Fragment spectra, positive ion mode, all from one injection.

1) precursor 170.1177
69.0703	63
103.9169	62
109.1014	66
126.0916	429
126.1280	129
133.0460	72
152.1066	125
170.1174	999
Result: Composition C9H16NO2+; not identified further. (p = 0.96). Retention time: 4.8 min.

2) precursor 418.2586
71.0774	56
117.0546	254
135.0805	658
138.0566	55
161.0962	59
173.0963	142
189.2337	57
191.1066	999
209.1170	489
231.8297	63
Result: Likely formula C24H32O5 ([M+NH4]+, ion C24H36NO5+). Class: Benzene and substituted derivatives. (p = 0.99). Retention time: 4.7 min.
Possible structures for C24H32O5 [M+NH4]+ (probability): 27% CCCOCC(O)COc1ccc(C(C)(C)c2ccc(OCC3CO3)cc2)cc1; 16% CC(C)OCC(O)COc1ccc(C(C)(C)c2ccc(OCC3CO3)cc2)cc1 (in silico); 57% something else

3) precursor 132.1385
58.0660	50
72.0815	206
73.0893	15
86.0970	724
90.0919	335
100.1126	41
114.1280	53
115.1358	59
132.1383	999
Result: Assigned ions: 90.0919 C4H12NO+, 86.0970 C5H12N+. Composition C7H18NO+; not identified further. Class: Organonitrogen compounds. (p = 1.00). Retention time: 4.8 min.

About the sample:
Species: Homo sapiens
Acquired on: Thermo Scientific Q Exactive Orbitrap
Study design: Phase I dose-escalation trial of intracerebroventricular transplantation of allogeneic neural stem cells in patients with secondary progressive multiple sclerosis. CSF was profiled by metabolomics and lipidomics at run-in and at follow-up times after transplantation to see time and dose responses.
Sample metadata: clinical group: secondary progressive multiple sclerosis; method: lipidomics positive mode; treatment: intracerebroventricular transplantation of allogeneic neural stem cells; material: cerebrospinal fluid; time: run-in end (before transplantation)
Project: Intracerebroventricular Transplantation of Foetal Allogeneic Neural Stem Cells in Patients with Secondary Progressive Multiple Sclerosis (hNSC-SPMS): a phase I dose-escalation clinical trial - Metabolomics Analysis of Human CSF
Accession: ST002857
